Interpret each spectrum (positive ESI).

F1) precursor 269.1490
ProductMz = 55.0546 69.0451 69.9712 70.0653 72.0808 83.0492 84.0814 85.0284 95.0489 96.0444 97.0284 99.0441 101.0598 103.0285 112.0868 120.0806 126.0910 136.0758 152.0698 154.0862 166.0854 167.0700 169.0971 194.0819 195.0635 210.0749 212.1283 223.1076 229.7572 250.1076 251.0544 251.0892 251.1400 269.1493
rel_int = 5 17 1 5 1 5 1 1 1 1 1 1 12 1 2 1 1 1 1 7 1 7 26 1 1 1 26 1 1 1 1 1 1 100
annotation = [C4H7+] [C3H5N2+] - [C4H8N+] [C4H10N+] [C5H7O+] [C5H10N+] [C4H5O2+] [C6H7O+] [C5H6NO+] [C5H5O2+] [C5H7O2+] [C5H9O2+] - - [C8H10N+] - [C8H10NO+] [C8H10NO2+] [C8H12NO2+] [C9H12NO2+] [C9H11O3+] [C8H13N2O2+] [C10H12NO3+ (loss of C3H9NO)] - - [C11H18NO3+ (loss of C2H3NO)] [C11H15N2O3+ (loss of C2H6O)] - - - - [C13H19N2O3+ (loss of H2O)] [C13H21N2O4+ (precursor)]
ID: Ion formula probably C13H21N2O4+. Another ion of the same compound would help confirm this. (p = 0.88). tR 0.5 min.

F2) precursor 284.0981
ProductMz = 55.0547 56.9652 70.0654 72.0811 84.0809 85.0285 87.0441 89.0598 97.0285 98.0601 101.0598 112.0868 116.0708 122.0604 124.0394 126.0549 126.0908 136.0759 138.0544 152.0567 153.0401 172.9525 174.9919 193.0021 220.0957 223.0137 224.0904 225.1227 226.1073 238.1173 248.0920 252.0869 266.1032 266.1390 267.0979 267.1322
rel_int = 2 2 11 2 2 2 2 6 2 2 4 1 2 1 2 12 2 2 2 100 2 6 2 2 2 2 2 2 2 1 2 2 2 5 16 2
annotation = - - [C4H8N+] - - - - [C4H9O2+] - - - - - - - [C6H8NO2+] - - - [C5H6N5O+] - - - - - - - - - - - - - - - -
ID: Likely formula C10H13N5O5 ([M+H]+, ion C10H14N5O5+). (p = 0.92). tR 0.4 min.
Possible structures for C10H13N5O5 [M+H]+ (probability): Crotonoside, Nc1nc(O)nc2c1ncn2C1OC(CO)C(O)C1O, p=10%; Guanosine, Nc1nc2c(ncn2C2OC(CO)C(O)C2O)c(=O)[nH]1, p=5%; not listed, p=85%

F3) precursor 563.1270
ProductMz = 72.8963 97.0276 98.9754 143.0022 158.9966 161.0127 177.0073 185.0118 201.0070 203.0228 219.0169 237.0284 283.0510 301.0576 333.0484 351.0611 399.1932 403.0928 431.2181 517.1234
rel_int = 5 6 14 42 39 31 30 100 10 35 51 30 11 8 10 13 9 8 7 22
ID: Unassigned. tR 2.1 min.

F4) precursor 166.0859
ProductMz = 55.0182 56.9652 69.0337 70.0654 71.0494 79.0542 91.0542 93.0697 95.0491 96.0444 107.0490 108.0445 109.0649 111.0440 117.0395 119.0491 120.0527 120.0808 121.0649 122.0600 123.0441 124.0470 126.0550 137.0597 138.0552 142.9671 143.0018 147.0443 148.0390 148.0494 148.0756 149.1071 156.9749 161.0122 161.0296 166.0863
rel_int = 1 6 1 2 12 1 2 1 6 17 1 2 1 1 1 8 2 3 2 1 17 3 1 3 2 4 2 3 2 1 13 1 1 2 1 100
annotation = - - [C4H5O+ (loss of C5H7NO)] [C4H8N+ (loss of C5H4O2)] [C4H7O+ (loss of C5H5NO)] [C6H7+ (loss of C3H5NO2)] [C7H7+ (loss of C2H5NO2)] - [C6H7O+ (loss of C3H5NO)] [C5H6NO+ (loss of C4H6O)] - [C6H6NO+ (loss of C3H6O)] [C7H9O+ (loss of C2H3NO)] [C6H7O2+ (loss of C3H5N)] - [C8H7O+ (loss of CH5NO)] - [C8H10N+ (loss of CH2O2)] [C8H9O+ (loss of CH3NO)] [C7H8NO+ (loss of C2H4O)] [C7H7O2+ (loss of C2H5N)] - [C6H8NO2+ (loss of C3H4)] [C8H9O2+ (loss of CH3N)] [C7H8NO2+ (loss of C2H4)] - - - - - [C9H10NO+ (loss of H2O)] - - - - [C9H12NO2+ (precursor)]
ID: The ion is C9H12NO2+. (p = 0.99). tR 0.4 min.

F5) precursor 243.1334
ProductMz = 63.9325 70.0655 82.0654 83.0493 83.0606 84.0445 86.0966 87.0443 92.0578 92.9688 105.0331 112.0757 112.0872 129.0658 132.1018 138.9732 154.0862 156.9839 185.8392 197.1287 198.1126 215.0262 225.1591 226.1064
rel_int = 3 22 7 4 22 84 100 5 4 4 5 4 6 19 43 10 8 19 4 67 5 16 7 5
annotation = - [C4H8N+] [C5H8N+] [C5H7O+] [C4H7N2+] [C4H6NO+] [C5H12N+] [C4H7O2+] - - [C7H5O+] [C6H10NO+] - [C5H9N2O2+] [C6H14NO2+] - [C8H12NO2+ (loss of C3H7NO2)] - - [C10H17N2O2+ (loss of CH2O2)] [C10H16NO3+ (loss of CH3NO)] - - -
ID: The ion is C11H19N2O4+. Class: Carboxylic acids and derivatives. (p = 1.00). tR 0.6 min.

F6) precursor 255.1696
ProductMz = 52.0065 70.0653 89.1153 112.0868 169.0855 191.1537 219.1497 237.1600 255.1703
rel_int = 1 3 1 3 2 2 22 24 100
annotation = - [C4H8N+] - - [C9H13O3+ (loss of C4H10N2)] [C12H19N2+ (loss of CH2O2 + H2O)] [C13H19N2O+ (loss of 2 H2O)] [C13H21N2O2+ (loss of H2O)] [C13H23N2O3+ (precursor)]
ID: Likely formula C13H22N2O3 ([M+H]+, ion C13H23N2O3+). (p = 0.71). tR 2.2 min.
Possible structures for C13H22N2O3 [M+H]+ (probability): O=C(O)CCCCCCCCC(O)c1cnc[nH]1 (in silico), p=11%; not listed, p=89%

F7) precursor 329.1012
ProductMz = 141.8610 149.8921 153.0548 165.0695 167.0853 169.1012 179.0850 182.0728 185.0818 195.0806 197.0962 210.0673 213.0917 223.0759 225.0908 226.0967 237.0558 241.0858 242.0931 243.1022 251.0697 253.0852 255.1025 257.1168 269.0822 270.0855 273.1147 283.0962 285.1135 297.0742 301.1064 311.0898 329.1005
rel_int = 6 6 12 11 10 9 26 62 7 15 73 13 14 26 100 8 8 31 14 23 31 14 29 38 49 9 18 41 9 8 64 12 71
annotation = - - [C8H9O3+] [C13H9+] [C13H11+] [C13H13+] [C14H11+] [C13H10O+•] - [C14H11O+] [C14H13O+] [C14H10O2+•] [C14H13O2+] [C15H11O2+] [C15H13O2+] - - [C15H13O3+ (loss of C3H4O3)] [C15H14O3+•] [C15H15O3+ (loss of C3H2O3)] [C16H11O3+ (loss of C2H6O3)] [C16H13O3+ (loss of C2H4O3)] [C16H15O3+ (loss of C2H2O3)] [C16H17O3+ (loss of C2O3)] - - - [C17H15O4+ (loss of CH2O2)] - - [C17H17O5+ (loss of CO)] - [C18H17O6+ (precursor)]
ID: Likely formula C18H16O6 ([M+H]+, ion C18H17O6+). (p = 0.93). tR 2.0 min.

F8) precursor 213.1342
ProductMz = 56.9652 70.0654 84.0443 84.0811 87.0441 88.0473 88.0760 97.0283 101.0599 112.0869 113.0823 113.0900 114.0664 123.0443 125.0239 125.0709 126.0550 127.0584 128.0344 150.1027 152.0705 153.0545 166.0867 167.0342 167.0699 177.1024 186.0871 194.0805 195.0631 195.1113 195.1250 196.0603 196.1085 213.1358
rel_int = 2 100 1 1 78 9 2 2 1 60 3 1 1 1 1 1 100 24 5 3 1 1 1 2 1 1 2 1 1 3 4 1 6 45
annotation = - [C4H8N+] - - [C4H7O2+] - - - - [C5H10N3+] - - - - - - [C6H8NO2+ (loss of C3H9N3)] - - - - - - - - - - - - - - - [C9H14N3O2+ (loss of NH3)] [C9H17N4O2+ (precursor)]
ID: Ion formula probably C9H17N4O2+. (p = 0.84). tR 0.4 min.

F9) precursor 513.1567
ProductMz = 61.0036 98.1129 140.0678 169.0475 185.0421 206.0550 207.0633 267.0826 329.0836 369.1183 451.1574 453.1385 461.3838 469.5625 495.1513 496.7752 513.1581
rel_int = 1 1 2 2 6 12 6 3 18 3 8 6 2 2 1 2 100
annotation = - - - [C6H10NaO4+] [C6H10NaO5+] [C9H11NaO4+•] [C9H12NaO4+] - [C12H18NaO9+] [C17H21O9+] [C20H28NaO10+ (loss of CH2O3)] - - - - - [C21H30NaO13+ (precursor)]
ID: Likely formula C21H30O13 ([M+Na]+, ion C21H30NaO13+). Class: Saccharolipids. (p = 0.97). tR 2.1 min.
Possible structures for C21H30O13 [M+Na]+ (probability): COc1cc(CO)cc(OC)c1OC1OC(COC(=O)CC(C)(O)CC(=O)O)C(O)C(O)C1O (in silico), p=15%; COc1cc(OC2OC(COC(=O)CC(C)(O)CC(=O)O)C(O)C(O)C2O)cc(OC)c1OC (in silico), p=6%; not listed, p=79%

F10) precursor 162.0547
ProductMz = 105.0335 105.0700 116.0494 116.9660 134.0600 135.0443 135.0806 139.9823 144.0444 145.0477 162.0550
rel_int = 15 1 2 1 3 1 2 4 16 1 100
annotation = [C7H5O+ (loss of C2H3NO)] - [C8H6N+ (loss of CH2O2)] - [C8H8NO+ (loss of CO)] - - - [C9H6NO+ (loss of H2O)] - [C9H8NO2+ (precursor)]
ID: The ion is C9H8NO2+. (p = 1.00). tR 0.6 min.

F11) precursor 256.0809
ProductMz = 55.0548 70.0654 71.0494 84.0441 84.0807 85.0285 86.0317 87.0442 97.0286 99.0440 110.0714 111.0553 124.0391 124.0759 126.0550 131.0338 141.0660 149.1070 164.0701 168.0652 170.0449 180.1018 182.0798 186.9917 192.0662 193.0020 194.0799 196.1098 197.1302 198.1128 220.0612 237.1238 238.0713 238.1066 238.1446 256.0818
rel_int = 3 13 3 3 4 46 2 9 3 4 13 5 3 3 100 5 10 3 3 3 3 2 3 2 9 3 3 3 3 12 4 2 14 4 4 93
annotation = - [C4H8N+] - - - [C4H5O2+] - [C4H7O2+] - - - - - - [C6H8NO2+] [C5H7O4+] - - - - - - - - [C10H10NO3+ (loss of CH2O2 + H2O)] - - - - - - - [C11H12NO5+ (loss of H2O)] - - [C11H14NO6+ (precursor)]
ID: The ion is C11H14NO6+. (p = 1.00). tR 0.4 min.
Possible structures for C11H13NO6 [M+H]+ (probability): 2-(3-hydroxy-2-methyl-4-oxo-1-pyridinyl)pentanedioic acid, Cc1c(O)c(=O)ccn1C(CCC(=O)O)C(=O)O, p=13%; not listed, p=87%

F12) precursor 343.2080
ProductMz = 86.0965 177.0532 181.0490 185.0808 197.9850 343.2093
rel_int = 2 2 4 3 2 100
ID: Unknown. tR 2.2 min.

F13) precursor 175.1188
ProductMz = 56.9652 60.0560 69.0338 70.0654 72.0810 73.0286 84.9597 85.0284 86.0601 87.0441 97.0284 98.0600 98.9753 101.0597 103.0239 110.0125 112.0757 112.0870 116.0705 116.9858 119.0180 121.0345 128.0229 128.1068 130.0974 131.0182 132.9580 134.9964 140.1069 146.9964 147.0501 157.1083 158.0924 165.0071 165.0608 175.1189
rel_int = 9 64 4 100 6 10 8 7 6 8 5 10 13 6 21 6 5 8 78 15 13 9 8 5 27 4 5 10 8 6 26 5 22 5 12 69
annotation = - - - [C4H8N+] [C4H10N+] - - - - - - - - - - - - [C5H10N3+ (loss of CH5NO2)] [C5H10NO2+ (loss of CH5N3)] - - - - - [C5H12N3O+ (loss of CH3NO)] - - - - - - [C6H13N4O+ (loss of H2O)] [C6H12N3O2+ (loss of NH3)] - - [C6H15N4O2+ (precursor)]
ID: Tentative: Arginine (C6H14N4O2, [M+H]+), N=C(N)NCCCC(N)C(=O)O, or a close isomer. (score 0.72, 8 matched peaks). tR 0.3 min.

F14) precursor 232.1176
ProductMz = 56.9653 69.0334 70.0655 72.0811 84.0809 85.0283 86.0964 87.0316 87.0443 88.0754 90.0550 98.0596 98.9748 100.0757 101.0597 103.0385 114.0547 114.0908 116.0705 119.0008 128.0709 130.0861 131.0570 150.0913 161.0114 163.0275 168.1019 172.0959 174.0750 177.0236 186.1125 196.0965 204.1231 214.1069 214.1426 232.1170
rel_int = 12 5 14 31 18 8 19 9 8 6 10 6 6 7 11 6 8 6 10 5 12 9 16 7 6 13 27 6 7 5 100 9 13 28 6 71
annotation = - [C4H5O+] [C4H8N+] [C4H10N+] [C5H10N+] [C4H5O2+] [C5H12N+] - [C4H7O2+] [C4H10NO+] [C3H8NO2+] [C5H8NO+] - [C5H10NO+] [C5H9O2+] [C4H7O3+] [C5H8NO2+] [C6H12NO+] [C5H10NO2+] - [C6H10NO2+] [C6H12NO2+] - [C9H12NO+ (loss of CH6O4)] - - [C9H14NO2+ (loss of CH2O2 + H2O)] [C8H14NO3+ (loss of C2H4O2)] - - [C9H16NO3+ (loss of CH2O2)] [C10H14NO3+ (loss of 2 H2O)] [C9H18NO4+ (loss of CO)] [C10H16NO4+ (loss of H2O)] - [C10H18NO5+ (precursor)]
ID: The ion is C10H18NO5+. Class: Carboxylic acids and derivatives. (p = 0.99). tR 0.3 min.
Possible structures (probability): CC(C)C(NCC(=O)C(O)C(O)CO)C(=O)O as [M+H-H2O]+, p=8%; CC(C)C(C(=O)O)N1CC(O)CC1C(=O)O as [M+H]+, p=5%; not listed, p=87%

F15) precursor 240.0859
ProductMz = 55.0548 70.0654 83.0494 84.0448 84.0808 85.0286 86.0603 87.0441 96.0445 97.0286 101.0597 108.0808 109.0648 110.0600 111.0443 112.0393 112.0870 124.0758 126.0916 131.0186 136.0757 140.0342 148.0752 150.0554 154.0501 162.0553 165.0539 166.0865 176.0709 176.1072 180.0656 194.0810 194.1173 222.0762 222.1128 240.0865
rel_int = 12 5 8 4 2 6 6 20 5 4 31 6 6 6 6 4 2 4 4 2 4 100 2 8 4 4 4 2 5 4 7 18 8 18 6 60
annotation = [C4H7+] [C4H8N+] [C5H7O+] - - [C4H5O2+] [C4H8NO+] [C4H7O2+] [C5H6NO+] [C5H5O2+] [C5H9O2+] [C7H10N+] [C7H9O+] [C6H8NO+] [C6H7O2+] - - - - - [C8H10NO+] [C6H6NO3+] - [C8H8NO2+ (loss of C3H6O3)] - - - - [C10H10NO2+ (loss of CH2O2 + H2O)] - [C9H10NO3+ (loss of C2H4O2)] [C10H12NO3+ (loss of CH2O2)] - [C11H12NO4+ (loss of H2O)] - [C11H14NO5+ (precursor)]
ID: Likely formula C11H13NO5 ([M+H]+, ion C11H14NO5+). (p = 0.91). tR 0.4 min.

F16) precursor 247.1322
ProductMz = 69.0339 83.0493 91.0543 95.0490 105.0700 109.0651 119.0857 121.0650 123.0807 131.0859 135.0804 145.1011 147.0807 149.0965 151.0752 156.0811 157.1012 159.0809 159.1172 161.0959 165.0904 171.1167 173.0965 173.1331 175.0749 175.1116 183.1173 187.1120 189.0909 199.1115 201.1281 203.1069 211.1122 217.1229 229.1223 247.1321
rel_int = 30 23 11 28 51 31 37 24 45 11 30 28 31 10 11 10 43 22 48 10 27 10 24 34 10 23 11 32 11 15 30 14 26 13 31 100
annotation = [C4H5O+] [C5H7O+] [C7H7+] [C6H7O+] [C8H9+] [C7H9O+] [C9H11+] [C8H9O+] [C8H11O+] [C10H11+] [C9H11O+] [C11H13+] [C10H11O+] - [C9H11O2+ (loss of C6H8O)] - [C12H13+ (loss of C3H6O3)] [C11H11O+ (loss of C4H8O2)] [C12H15+ (loss of C3H4O3)] [C11H13O+ (loss of C4H6O2)] - [C13H15+ (loss of C2H4O3)] [C12H13O+ (loss of C3H6O2)] [C13H17+ (loss of C2H2O3)] [C11H11O2+ (loss of C4H8O)] [C12H15O+ (loss of C3H4O2)] [C14H15+ (loss of CH2O2 + H2O)] [C13H15O+ (loss of C2H4O2)] [C12H13O2+ (loss of C3H6O)] - [C14H17O+ (loss of CH2O2)] - [C15H15O+ (loss of 2 H2O)] - [C15H17O2+ (loss of H2O)] [C15H19O3+ (precursor)]
ID: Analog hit: Rupestonic acid | C=C(C(=O)O)C1CCC(C)C2CC(=O)C(C)=C2C1 | [M+H]+ | delta -2.0157 | -H2. (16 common, 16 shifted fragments) Ion C15H19O3+, neutral C15H18O3. Treat the relationship as a lead only. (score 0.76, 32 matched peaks). tR 1.6 min.

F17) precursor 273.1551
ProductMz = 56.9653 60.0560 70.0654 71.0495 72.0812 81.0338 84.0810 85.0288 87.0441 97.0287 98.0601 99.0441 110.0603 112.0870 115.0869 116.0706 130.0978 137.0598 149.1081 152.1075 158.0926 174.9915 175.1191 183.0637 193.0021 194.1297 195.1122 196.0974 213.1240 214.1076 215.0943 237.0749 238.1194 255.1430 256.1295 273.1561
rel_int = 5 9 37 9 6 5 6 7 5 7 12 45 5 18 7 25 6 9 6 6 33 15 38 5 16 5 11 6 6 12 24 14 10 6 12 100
annotation = - - [C4H8N+] [C4H7O+] [C4H10N+] [C5H5O+] [C5H10N+] [C4H5O2+] [C4H7O2+] [C5H5O2+] [C5H8NO+] [C5H7O2+] [C6H8NO+] [C5H10N3+] [C5H11N2O+] [C5H10NO2+] [C5H12N3O+] [C8H9O2+] [C9H13N2+] [C9H14NO+] [C6H12N3O2+] - [C6H15N4O2+ (loss of C5H6O2)] [C7H9N3O3+•] - [C10H16N3O+ (loss of CH5NO3)] [C10H15N2O2+ (loss of CH6N2O2)] [C10H14NO3+ (loss of CH7N3O)] [C10H17N2O3+ (loss of CH4N2O)] [C10H16NO4+ (loss of CH5N3)] - - [C11H16N3O3+ (loss of H2O + NH3)] - [C11H18N3O4+ (loss of NH3)] [C11H21N4O4+ (precursor)]
ID: Likely formula C11H20N4O4 ([M+H]+, ion C11H21N4O4+). Class: Carboxylic acids and derivatives. (p = 0.94). tR 0.4 min.
Possible structures for C11H20N4O4 [M+H]+ (probability): CC(=O)CCC(=O)NC(CCCNC(=N)N)C(=O)O (in silico), p=12%; not listed, p=88%

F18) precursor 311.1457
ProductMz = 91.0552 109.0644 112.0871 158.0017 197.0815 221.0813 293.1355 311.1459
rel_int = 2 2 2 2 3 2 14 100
annotation = [C7H7+] [C7H9O+] - - [C10H13O4+] - [C14H22NaO5+ (loss of H2O)] [C14H24NaO6+ (precursor)]
ID: The ion is C14H24NaO6+. (p = 0.93). tR 2.1 min.

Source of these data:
Organism: Homo sapiens
Acquired on: Q Exactive
Run details: material: feces; extract: 100% water; swab type: S2; method: C18 RP-UHPLC Q Exactive positive
Project: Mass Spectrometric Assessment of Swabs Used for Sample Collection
